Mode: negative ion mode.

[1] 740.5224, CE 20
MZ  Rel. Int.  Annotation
279.233  1000  C18H31O2-
280.236  189
281.248  174  C18H33O2-
255.235  158
740.524  111  C41H75NO8P- (precursor)
255.221  62
282.257  50
563.168  28
480.309  27
168.040  22
279.269  22
-> Likely formula C41H76NO8P ([M-H]-, ion C41H75NO8P-). Class: Glycerophospholipids. Estimated probability 0.96. RT 4.3 min.

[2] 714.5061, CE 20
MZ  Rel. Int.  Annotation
279.232  1000  C18H31O2-
255.230  344  C16H31O2-
714.501  327  C39H73NO8P- (precursor)
280.232  250
256.236  65
280.261  21
-> Lipid: PE 16:0_18:2 (C39H74NO8P, [M-H]-). RT 4.3 min.

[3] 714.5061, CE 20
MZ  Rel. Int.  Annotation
279.232  1000  C18H31O2-
255.232  351  C16H31O2-
714.513  211  C39H73NO8P- (precursor)
280.226  134  C17H30NO2-
284.336  130
280.243  106
256.226  38
452.281  32
281.232  22
378.240  22
-> Likely formula C39H74NO8P ([M-H]-, ion C39H73NO8P-). Class: Glycerophospholipids. Estimated probability 0.97. RT 4.3 min.

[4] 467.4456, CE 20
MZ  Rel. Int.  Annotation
467.448  1000  C30H59O3- (precursor)
449.436  53  C30H57O2- (H2O lost)
359.845  28
421.440  14  C29H57O- (CH2O2 lost)
421.467  11
419.417  10
395.405  10
-> Composition C30H59O3-; not identified further. Class: Fatty Acyls. Estimated probability 0.91. RT 4.4 min.

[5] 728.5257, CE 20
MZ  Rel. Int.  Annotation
279.235  1000  C18H31O2-
269.250  366  C17H33O2-
280.238  224
279.215  212  C14H31O5-
196.041  79
270.248  79
466.293  68  C22H45NO7P-
140.016  55
448.287  51
281.253  43
403.287  24
255.236  22
-> Likely formula C40H76NO8P ([M-H]-, ion C40H75NO8P-). Estimated probability 0.97. RT 4.4 min.

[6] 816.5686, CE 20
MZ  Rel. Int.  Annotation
756.552  1000  C42H79NO8P- (C2H4O2 lost)
279.233  993  C18H31O2-
269.255  301
757.548  270
280.234  145
458.209  95
224.064  44
495.348  43
281.241  40
458.090  38
758.562  36
277.214  33
424.251  27
756.813  27
768.544  27
293.243  23
-> Likely formula C43H82NO8P ([M+HCOO]-, ion C44H83NO10P-). Estimated probability 0.94. RT 4.4 min.

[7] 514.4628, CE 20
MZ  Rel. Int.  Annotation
514.464  1000  C34H60NO2- (precursor)
394.406  169  C26H52NO- (C8H8O lost)
395.422  58  C27H55O- (C7H5NO lost)
125.022  23
395.392  13  C26H51O2- (C8H9N lost)
125.032  10
106.040  8
472.095  6
106.049  6
-> Composition C34H60NO2-; not identified further. Estimated probability 0.99. RT 4.5 min.

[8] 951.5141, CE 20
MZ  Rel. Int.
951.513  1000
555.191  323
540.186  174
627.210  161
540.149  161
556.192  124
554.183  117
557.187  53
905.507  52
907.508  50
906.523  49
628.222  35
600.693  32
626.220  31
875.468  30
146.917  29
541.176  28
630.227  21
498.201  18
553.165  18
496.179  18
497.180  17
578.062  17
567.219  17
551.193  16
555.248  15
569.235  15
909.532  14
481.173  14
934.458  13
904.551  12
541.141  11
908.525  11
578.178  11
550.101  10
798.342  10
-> Unknown. RT 4.5 min.

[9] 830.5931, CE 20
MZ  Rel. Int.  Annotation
279.234  1000  C18H31O2-
770.571  833  C43H81NO8P- (C2H4O2 lost)
771.574  380
283.269  254
280.238  222
281.248  110  C18H33O2-
830.585  90  C45H85NO10P- (precursor)
769.552  88
508.334  77
490.335  58
284.263  58
721.560  47
772.584  46  C43H83NO8P- (C2H2O2 lost)
224.049  43
281.235  33
152.997  28
220.235  28
509.377  25
167.833  23
486.279  21
-> Likely formula C44H84NO8P ([M+HCOO]-, ion C45H85NO10P-). Estimated probability 0.99. RT 4.6 min.

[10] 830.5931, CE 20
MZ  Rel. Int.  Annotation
279.235  1000  C18H31O2-
770.566  607  C43H81NO8P- (C2H4O2 lost)
771.576  457
283.266  426
280.235  228
772.565  143
830.590  133  C45H85NO10P- (precursor)
281.245  130
280.254  102
284.272  100
508.342  69  C25H51NO7P-
168.042  49  C4H11NO4P-
225.075  47  C11H13O5-
224.072  31
490.327  28
491.307  27
-> Level 3: PC 18:0_18:2 | C44H84NO8P | [M+HCOO]-. RT 4.6 min.

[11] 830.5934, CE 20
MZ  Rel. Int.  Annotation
279.233  1000  C18H31O2-
770.572  767  C43H81NO8P- (C2H4O2 lost)
771.585  282
283.263  246  C18H35O2-
280.242  193
771.748  87
830.594  82  C45H85NO10P- (precursor)
772.593  71
508.330  56  C28H46NO7-
281.252  49
769.547  36
280.268  33
168.044  32
279.285  32
771.164  31
772.629  28
224.070  28
-> Fragments are those of a phosphatidylcholine. Mass fits PC 18:0_18:2, C44H84NO8P, as [M+HCOO]-. RT 4.6 min.

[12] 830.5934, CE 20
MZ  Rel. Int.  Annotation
279.232  1000  C18H31O2-
770.578  607
771.579  303
283.259  278
284.275  271
830.595  270  C45H85NO10P- (precursor)
280.232  154
772.592  98
281.246  75
772.549  56  C42H79NO9P- (C3H6O lost)
279.263  42
490.343  32
282.244  31
508.331  25
772.694  23
168.046  21
255.228  20
-> Likely formula C44H84NO8P ([M+HCOO]-, ion C45H85NO10P-). Estimated probability 0.98. RT 4.6 min.

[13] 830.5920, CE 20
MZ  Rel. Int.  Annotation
279.232  1000  C18H31O2-
770.576  823
771.589  421  C44H84O8P- (CHNO2 lost)
280.235  345
283.266  343  C18H35O2-
281.244  185
284.269  98
772.583  95
830.589  89  C45H85NO10P- (precursor)
376.109  58
492.320  57
508.332  48
490.333  36
285.282  31
279.267  23
224.058  21
-> Lipid: PC 18:0_18:2 (C44H84NO8P, [M+HCOO]-). RT 4.6 min.

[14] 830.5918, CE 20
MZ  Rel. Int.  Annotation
279.234  1000  C18H31O2-
770.569  807  C43H81NO8P- (C2H4O2 lost)
771.570  435
283.266  358  C18H35O2-
280.240  140
281.248  84  C18H33O2-
772.578  73  C43H83NO8P- (C2H2O2 lost)
280.742  33
508.325  27
279.155  21
-> Level 3: PC 18:0_18:2 | C44H84NO8P | [M+HCOO]-. RT 4.7 min.

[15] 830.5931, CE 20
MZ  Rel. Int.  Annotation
279.233  1000  C18H31O2-
770.572  644  C43H81NO8P- (C2H4O2 lost)
771.575  379
283.267  350
280.232  282
283.249  122
772.574  105
508.348  85
284.265  84
281.248  71  C18H33O2-
168.049  39
255.239  20
-> Head-group and chain ions give phosphatidylcholine: PC 18:0_18:2, C44H84NO8P, [M+HCOO]-. RT 4.7 min.

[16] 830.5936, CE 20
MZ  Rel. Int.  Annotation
279.233  1000  C18H31O2-
770.569  976  C43H81NO8P- (C2H4O2 lost)
771.567  574
283.266  388  C18H35O2-
280.241  144
772.592  143
284.266  130
279.332  105
830.603  69
508.337  56  C25H51NO7P-
509.362  49  C26H54O7P-
280.219  33
771.463  25
282.261  24
277.250  23
773.509  22
-> Head-group and chain ions give phosphatidylcholine: PC 18:0_18:2, C44H84NO8P, [M+HCOO]-. RT 4.7 min.

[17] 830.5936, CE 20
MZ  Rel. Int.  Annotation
279.233  1000  C18H31O2-
770.573  511  C43H81NO8P- (C2H4O2 lost)
771.576  203
283.262  162  C18H35O2-
830.605  88
772.573  65
280.229  64  C17H30NO2-
508.341  57  C25H51NO7P-
281.238  43
284.264  34
279.693  22
-> Level 3: PC 18:0_18:2 | C44H84NO8P | [M+HCOO]-. RT 4.7 min.

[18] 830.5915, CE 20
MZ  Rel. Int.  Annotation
279.232  1000  C18H31O2-
770.565  753  C43H81NO8P- (C2H4O2 lost)
771.582  395
283.260  302
280.235  180
830.596  142  C45H85NO10P- (precursor)
772.590  102
282.247  99
742.525  67
325.311  60  C21H41O2-
773.699  52
281.247  51  C18H33O2-
508.336  38
284.266  33
376.076  27
508.364  25
278.881  25
774.765  25
153.007  22
743.527  21
-> Likely formula C44H84NO8P ([M+HCOO]-, ion C45H85NO10P-). Estimated probability 0.94. RT 4.7 min.

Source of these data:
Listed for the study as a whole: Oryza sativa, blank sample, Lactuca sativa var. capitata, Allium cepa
Instrument: Waters Xevo G2 Q-Tof
Run details: organism: Glehnia littoralis; tissue: leaf, stem
Project: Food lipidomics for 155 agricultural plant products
